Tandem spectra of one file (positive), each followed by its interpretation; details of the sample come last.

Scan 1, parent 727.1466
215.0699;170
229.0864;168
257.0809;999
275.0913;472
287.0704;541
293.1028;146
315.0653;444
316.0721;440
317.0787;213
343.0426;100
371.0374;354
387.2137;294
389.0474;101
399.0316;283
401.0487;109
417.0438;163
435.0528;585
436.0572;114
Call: Not annotated. It comes off at 3.9 min.

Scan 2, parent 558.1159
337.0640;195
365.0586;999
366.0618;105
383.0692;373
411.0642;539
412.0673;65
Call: Unknown. It comes off at 3.9 min.

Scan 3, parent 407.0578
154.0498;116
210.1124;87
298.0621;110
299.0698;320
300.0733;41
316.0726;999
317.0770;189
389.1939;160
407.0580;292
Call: Unknown. It comes off at 3.9 min.

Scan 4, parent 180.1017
57.0702;134 (C4H9+ (loss of C6H5NO2))
93.0699;148 (C7H9+ (loss of C3H5NO2))
96.0444;219 (C5H6NO+ (loss of C5H8O))
97.0284;202 (C5H5O2+ (loss of C5H9N))
107.0855;126 (C8H11+ (loss of C2H3NO2))
115.0389;145
120.0444;272 (C7H6NO+ (loss of C3H8O))
121.1011;134
124.0393;552 (C6H6NO2+ (loss of C4H8))
125.0233;156
135.0805;164 (C9H11O+ (loss of CH3NO))
138.0913;546 (C8H12NO+ (loss of C2H2O))
139.0754;163 (C8H11O2+ (loss of C2H3N))
152.1069;228 (C9H14NO+ (loss of CO))
153.0910;195 (C9H13O2+ (loss of HCN))
162.0910;161 (C10H12NO+ (loss of H2O))
163.0753;321 (C10H11O2+ (loss of NH3))
180.1018;999 (C10H14NO2+ (precursor))
Call: Tentative composition C10H14NO2+. (p = 0.87). It comes off at 3.9 min.

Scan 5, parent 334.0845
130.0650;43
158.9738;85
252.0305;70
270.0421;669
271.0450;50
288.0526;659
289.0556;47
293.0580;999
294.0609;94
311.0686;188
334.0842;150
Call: No confident match or formula. It comes off at 3.9 min.

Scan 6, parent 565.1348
243.0623;104
271.0594;83 (C15H11O5+)
273.0755;67 (C15H13O5+)
294.0886;108 (C18H14O4+•)
295.0567;62
296.0673;74
299.0548;218 (C16H11O6+)
321.0754;75 (C19H13O5+)
455.1156;100
483.1075;153 (C28H19O8+ (loss of CH6O4))
485.1247;128 (C28H21O8+ (loss of CH4O4))
496.0792;68
501.1177;191 (C28H21O9+ (loss of CH2O2 + H2O))
503.1338;62 (C28H23O9+ (loss of CH2O3))
511.1020;360 (C29H19O9+ (loss of 3 H2O))
529.1130;999 (C29H21O10+ (loss of 2 H2O))
530.1160;168
547.1234;285 (C29H23O11+ (loss of H2O))
Call: Likely formula C29H24O12 ([M+H]+, ion C29H25O12+). (p = 0.99). It comes off at 3.9 min.

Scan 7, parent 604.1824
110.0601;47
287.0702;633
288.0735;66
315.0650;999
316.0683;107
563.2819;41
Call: No annotation. It comes off at 3.9 min.

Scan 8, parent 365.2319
95.0492;227 (C6H7O+)
109.1012;314 (C8H13+)
119.0855;255 (C9H11+)
121.1011;373
123.0440;419 (C7H7O2+)
133.1011;159 (C10H13+)
141.0546;350 (C7H9O3+)
145.1010;168 (C11H13+)
147.1168;275 (C11H15+)
187.1482;196 (C14H19+ (loss of C7H14O5))
189.1637;664 (C14H21+ (loss of C7H12O5))
221.1169;234 (C13H17O3+ (loss of C8H16O2))
243.1380;165
293.1900;135 (C21H25O+ (loss of H8O4))
311.2002;309 (C21H27O2+ (loss of 3 H2O))
329.2108;999 (C21H29O3+ (loss of 2 H2O))
330.2141;158
347.2213;630 (C21H31O4+ (loss of H2O))
Call: The ion is C21H33O5+. (p = 1.00). It comes off at 4.0 min.

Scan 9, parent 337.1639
87.0441;583 (C4H7O2+)
115.0390;265 (C5H7O3+)
119.0855;530 (C9H11+)
133.1012;419 (C10H13+)
161.0960;999 (C11H13O+ (loss of C7H12O5))
175.1118;286 (C12H15O+ (loss of C6H10O5))
177.1274;733 (C12H17O+ (loss of C6H8O5))
179.1066;690 (C11H15O2+ (loss of C7H10O4))
231.0650;283
237.1276;225 (C17H17O+ (loss of CH8O5))
241.1222;410 (C16H17O2+ (loss of C2H8O4))
255.1378;398 (C17H19O2+ (loss of CH6O4))
273.1485;276 (C17H21O3+ (loss of CH2O2 + H2O))
283.1328;591 (C18H19O3+ (loss of 3 H2O))
301.1433;753 (C18H21O4+ (loss of 2 H2O))
303.0498;260
319.1535;770 (C18H23O5+ (loss of H2O))
321.0603;273
Call: Likely formula C18H24O6 ([M+H]+, ion C18H25O6+). (p = 0.75). It comes off at 4.0 min.
Chance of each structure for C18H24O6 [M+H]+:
  0.05 Dihydrotetrodecamycin, CC1OC(=O)C2=C1OC1C(O)C3(O)CCCCC3C(C)(C2=O)C1C
  0.03 CC(CCC(=O)O)C1=CCC2(C)OC3=C(CC12)C(=O)C(O)CC3O (in silico)
  0.92 not listed

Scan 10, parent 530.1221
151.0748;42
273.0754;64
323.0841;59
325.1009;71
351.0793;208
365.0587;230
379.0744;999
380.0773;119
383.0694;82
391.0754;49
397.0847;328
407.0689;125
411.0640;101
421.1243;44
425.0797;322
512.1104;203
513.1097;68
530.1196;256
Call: No confident match or formula. It comes off at 4.0 min.

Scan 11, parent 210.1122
112.0393;181 (C5H6NO2+ (loss of C6H10O))
150.0549;41 (C8H8NO2+ (loss of C3H8O))
154.0498;999 (C7H8NO3+ (loss of C4H8))
155.0533;44
168.0654;112 (C8H10NO3+ (loss of C3H6))
210.1122;73 (C11H16NO3+ (precursor))
Call: The ion is C11H16NO3+. (p = 1.00). It comes off at 4.0 min.

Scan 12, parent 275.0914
69.0336;69 (C4H5O+)
198.0674;46
201.0910;131 (C13H13O2+ (loss of C2H2O3))
211.0753;75 (C14H11O2+ (loss of CH2O2 + H2O))
213.0909;53 (C14H13O2+ (loss of CH2O3))
229.0858;249 (C14H13O3+ (loss of CH2O2))
231.1013;66 (C14H15O3+ (loss of CO2))
239.0700;137 (C15H11O3+ (loss of 2 H2O))
257.0806;999 (C15H13O4+ (loss of H2O))
258.0841;87
275.0916;351 (C15H15O5+ (precursor))
Call: The ion is C15H15O5+. Likely class: Benzopyrans. (p = 1.00). It comes off at 4.0 min.

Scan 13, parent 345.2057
95.0491;310 (C6H7O+)
105.0698;200 (C8H9+)
107.0855;182 (C8H11+)
109.1012;204 (C8H13+)
119.0855;178 (C9H11+)
123.0440;477 (C7H7O2+)
141.0546;384 (C7H9O3+)
145.1011;711 (C11H13+)
147.1167;527 (C11H15+ (loss of C10H14O4))
159.1168;413 (C12H15+ (loss of C9H14O4))
185.1324;182 (C14H17+ (loss of C7H12O4))
187.1481;657 (C14H19+ (loss of C7H10O4))
201.1638;630 (C15H21+ (loss of C6H8O4))
229.1585;184 (C16H21O+ (loss of C5H8O3))
287.1642;291 (C18H23O3+ (loss of C3H6O))
309.1843;302 (C21H25O2+ (loss of 2 H2O))
327.1953;719 (C21H27O3+ (loss of H2O))
345.2055;999 (C21H29O4+ (precursor))
Call: The ion is C21H29O4+. (p = 1.00). It comes off at 4.0 min.

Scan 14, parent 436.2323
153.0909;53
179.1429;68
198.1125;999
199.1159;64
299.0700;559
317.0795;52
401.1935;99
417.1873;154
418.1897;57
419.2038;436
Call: Not annotated. It comes off at 4.0 min.

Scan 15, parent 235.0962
119.0854;59 (C9H11+ (loss of C4H4O4))
129.0699;48 (C10H9+ (loss of C3H6O4))
133.1012;47 (C10H13+ (loss of C3H2O4))
147.1168;48 (C11H15+ (loss of C2O4))
157.1011;53 (C12H13+ (loss of CH2O4))
159.1167;59
161.0960;197 (C11H13O+ (loss of C2H2O3))
174.0675;101 (C11H10O2+•)
175.0753;306 (C11H11O2+ (loss of C2H4O2))
175.1115;82
185.0597;163 (C12H9O2+ (loss of CH6O2))
189.0909;348 (C12H13O2+ (loss of CH2O2))
189.1271;71
191.0702;184 (C11H11O3+ (loss of C2H4O))
217.0858;999 (C13H13O3+ (loss of H2O))
217.1223;47
218.0894;80
235.0970;497 (C13H15O4+ (precursor))
Call: Likely formula C13H14O4 ([M+H]+, ion C13H15O4+). (p = 0.83). It comes off at 4.0 min.

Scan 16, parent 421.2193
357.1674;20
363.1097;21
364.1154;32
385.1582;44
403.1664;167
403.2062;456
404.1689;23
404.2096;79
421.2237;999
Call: No annotation. It comes off at 4.0 min.

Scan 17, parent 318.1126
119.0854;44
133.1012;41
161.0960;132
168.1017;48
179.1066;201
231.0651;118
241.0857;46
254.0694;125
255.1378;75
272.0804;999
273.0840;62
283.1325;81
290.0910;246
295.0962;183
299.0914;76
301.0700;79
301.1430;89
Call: Unassigned. It comes off at 4.1 min.

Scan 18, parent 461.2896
85.0648;48 (C5H9O+)
123.0804;67 (C8H11O+)
173.0961;42 (C12H13O+)
311.2005;154 (C21H27O2+ (loss of C6H14O4))
329.2111;57 (C21H29O3+ (loss of C6H12O3))
337.2158;56
357.2057;47 (C22H29O4+ (loss of C5H12O2))
389.2473;93 (C27H33O2+ (loss of H8O4))
407.2578;340 (C27H35O3+ (loss of 3 H2O))
408.2610;70
425.2683;999 (C27H37O4+ (loss of 2 H2O))
426.2718;182
443.2790;273 (C27H39O5+ (loss of H2O))
444.2823;50
461.2895;409 (C27H41O6+ (precursor))
Call: The ion is C27H41O6+. Likely class: Steroids and steroid derivatives. (p = 0.98). It comes off at 4.1 min.

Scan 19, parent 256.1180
62.0603;58 (C2H8NO+ (loss of C10H10O4))
101.0598;57 (C5H9O2+ (loss of C7H9NO3))
106.0651;69 (C7H8N+ (loss of C5H10O5))
135.1168;51 (C10H15+ (loss of C2H3NO5))
138.0550;375 (C7H8NO2+ (loss of C5H10O3))
150.0914;718 (C9H12NO+ (loss of C3H6O4))
168.1018;44 (C9H14NO2+ (loss of C3H4O3))
178.0862;999 (C10H12NO2+ (loss of C2H6O3))
179.0899;54
197.0599;49
201.0911;64
210.1125;365 (C11H16NO3+ (loss of CH2O2))
211.0746;69
229.0857;151
238.1074;483 (C12H16NO4+ (loss of H2O))
238.1797;87
239.0702;72
Call: Likely formula C12H17NO5 ([M+H]+, ion C12H18NO5+). (p = 0.82). It comes off at 4.1 min.

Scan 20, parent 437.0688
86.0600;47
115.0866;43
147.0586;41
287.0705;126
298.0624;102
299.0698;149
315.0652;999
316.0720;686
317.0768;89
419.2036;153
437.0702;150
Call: No confident match or formula. It comes off at 4.1 min.

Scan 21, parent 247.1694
95.0855;141 (C7H11+ (loss of C9H12O2))
105.0699;120 (C8H9+ (loss of C8H14O2))
107.0855;84 (C8H11+ (loss of C8H12O2))
109.1012;124 (C8H13+ (loss of C8H10O2))
119.0855;107 (C9H11+ (loss of C7H12O2))
131.0855;78 (C10H11+ (loss of C6H12O2))
133.1011;94 (C10H13+ (loss of C6H10O2))
145.1011;330 (C11H13+ (loss of C5H10O2))
147.1167;114 (C11H15+ (loss of C5H8O2))
159.1167;641 (C12H15+ (loss of C4H8O2))
163.0753;104 (C10H11O2+ (loss of C6H12))
177.0910;121 (C11H13O2+ (loss of C5H10))
187.1481;649 (C14H19+ (loss of C2H4O2))
191.1066;156 (C12H15O2+ (loss of C4H8))
201.1638;182 (C15H21+ (loss of CH2O2))
205.1221;74 (C13H17O2+ (loss of C3H6))
229.1585;124 (C16H21O+ (loss of H2O))
247.1688;999 (C16H23O2+ (precursor))
Call: The ion is C16H23O2+. (p = 1.00). It comes off at 4.1 min.

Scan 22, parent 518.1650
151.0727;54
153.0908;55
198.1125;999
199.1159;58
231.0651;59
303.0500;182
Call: Unknown. It comes off at 4.1 min.

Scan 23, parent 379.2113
95.0491;231 (C6H7O+)
95.0855;176 (C7H11+)
107.0855;174 (C8H11+)
119.0855;185 (C9H11+)
121.1012;184
123.0440;658 (C7H7O2+)
141.0546;204 (C7H9O3+)
145.1011;241 (C11H13+)
147.1167;214 (C11H15+)
201.0908;175 (C13H13O2+ (loss of C8H18O4))
203.1431;319 (C14H19O+ (loss of C7H12O5))
221.1527;215 (C14H21O2+ (loss of C7H10O4))
297.1845;243 (C20H25O2+ (loss of CH6O4))
315.1950;188 (C20H27O3+ (loss of CH2O2 + H2O))
325.1794;414 (C21H25O3+ (loss of 3 H2O))
343.1900;999 (C21H27O4+ (loss of 2 H2O))
361.2003;613 (C21H29O5+ (loss of H2O))
379.2107;250 (C21H31O6+ (precursor))
Call: The ion is C21H31O6+. (p = 1.00). It comes off at 4.1 min.

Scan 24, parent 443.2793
85.0648;59 (C5H9O+)
95.0855;58 (C7H11+)
109.0648;54 (C7H9O+)
121.0648;135 (C8H9O+)
123.0804;102 (C8H11O+)
137.0961;74 (C9H13O+)
165.0909;70 (C10H13O2+)
179.1066;87 (C11H15O2+)
227.1429;102 (C16H19O+)
283.1695;65 (C19H23O2+ (loss of C8H16O3))
311.2004;145 (C21H27O2+ (loss of C6H12O3))
329.2111;134 (C21H29O3+ (loss of C6H10O2))
357.2057;67 (C22H29O4+ (loss of C5H10O))
389.2471;61 (C27H33O2+ (loss of 3 H2O))
407.2579;233 (C27H35O3+ (loss of 2 H2O))
425.2683;999 (C27H37O4+ (loss of H2O))
426.2720;173
443.2783;419 (C27H39O5+ (precursor))
Call: The ion is C27H39O5+. (p = 1.00). It comes off at 4.1 min.

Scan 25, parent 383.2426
69.0336;215 (C4H5O+)
69.0700;444 (C5H9+)
81.0699;178 (C6H9+)
93.0699;205 (C7H9+)
95.0491;365 (C6H7O+)
95.0855;256 (C7H11+)
107.0855;284 (C8H11+)
109.1012;278 (C8H13+)
121.1012;285
123.0440;486 (C7H7O2+)
141.0546;999 (C7H9O3+)
149.1324;610 (C11H17+)
169.0495;754 (C8H9O4+)
175.0753;590 (C11H11O2+)
193.0859;236 (C11H13O3+ (loss of C10H22O3))
211.0963;325 (C11H15O4+ (loss of C10H20O2))
329.2108;418 (C21H29O3+ (loss of 3 H2O))
347.2213;315 (C21H31O4+ (loss of 2 H2O))
Call: The ion is C21H35O6+. (p = 0.99). It comes off at 4.1 min.

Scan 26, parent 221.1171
58.0654;176
69.0336;568 (C4H5O+ (loss of C9H12O2))
105.0699;172 (C8H9+ (loss of C5H8O3))
107.0855;215 (C8H11+ (loss of C5H6O3))
111.0440;911 (C6H7O2+ (loss of C7H10O))
119.0491;199 (C8H7O+ (loss of C5H10O2))
119.0855;235 (C9H11+ (loss of C4H6O3))
121.0647;401 (C8H9O+ (loss of C5H8O2))
133.1011;238 (C10H13+ (loss of C3H4O3))
147.1167;651 (C11H15+ (loss of C2H2O3))
159.1167;142 (C12H15+ (loss of CH2O3))
161.0960;133 (C11H13O+ (loss of C2H4O2))
161.1324;209
175.1117;999 (C12H15O+ (loss of CH2O2))
178.1224;233
193.0857;157 (C11H13O3+ (loss of C2H4))
203.1064;230 (C13H15O2+ (loss of H2O))
221.1154;711 (C13H17O3+ (precursor))
Call: The ion is C13H17O3+. (p = 1.00). It comes off at 4.1 min.

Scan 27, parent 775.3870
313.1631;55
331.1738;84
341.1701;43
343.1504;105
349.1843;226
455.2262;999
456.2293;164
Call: Unassigned. It comes off at 4.1 min.

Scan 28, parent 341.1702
84.0807;121 (C5H10N+)
120.0807;100 (C8H10N+)
168.1018;371 (C9H14NO2+ (loss of C7H11NO4))
184.1332;73 (C10H18NO2+ (loss of C6H7NO4))
194.1176;62 (C11H16NO2+ (loss of C5H9NO4))
196.0970;26 (C10H14NO3+ (loss of C6H11NO3))
221.1648;31 (C13H21N2O+ (loss of C3H4O5))
249.1597;45 (C14H21N2O2+ (loss of C2H4O4))
267.1703;554 (C14H23N2O3+ (loss of C2H2O3))
268.1736;50
295.1651;429 (C15H23N2O4+ (loss of CH2O2))
296.1685;42
313.1756;470 (C15H25N2O5+ (loss of CO))
314.1790;44
323.1599;165 (C16H23N2O5+ (loss of H2O))
341.1704;999 (C16H25N2O6+ (precursor))
Call: Likely formula C16H24N2O6 ([M+H]+, ion C16H25N2O6+). (p = 0.87). It comes off at 4.1 min.

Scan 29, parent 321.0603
123.0440;66 (C7H7O2+ (loss of C8H6O6))
163.1116;110
181.1222;80
203.0702;70 (C12H11O3+ (loss of C3H2O5))
215.0702;65 (C13H11O3+ (loss of C2H2O5))
217.0857;66
231.0650;792 (C13H11O4+ (loss of C2H2O4))
233.0806;63 (C13H13O4+ (loss of C2O4))
243.0651;999 (C14H11O4+ (loss of CH2O4))
244.0683;74
257.0443;78 (C14H9O5+ (loss of CH2O2 + H2O))
261.0757;164
267.1379;78
277.0704;317 (C14H13O6+ (loss of CO2))
285.1482;89
303.0498;351 (C15H11O7+ (loss of H2O))
303.1586;107
321.0602;281 (C15H13O8+ (precursor))
Call: Likely formula C15H12O8 ([M+H]+, ion C15H13O8+). (p = 0.90). It comes off at 4.2 min.

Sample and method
Source: Alternaria
Instrument: Q Exactive
Study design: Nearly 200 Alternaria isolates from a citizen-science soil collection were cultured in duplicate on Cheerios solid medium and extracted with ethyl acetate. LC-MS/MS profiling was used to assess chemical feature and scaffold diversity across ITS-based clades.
Material: fungal culture extract
Time: 3 weeks
Method: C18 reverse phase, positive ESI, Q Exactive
Extract: ethyl acetate
Title: Chemical and Genetic Fungal Diversity
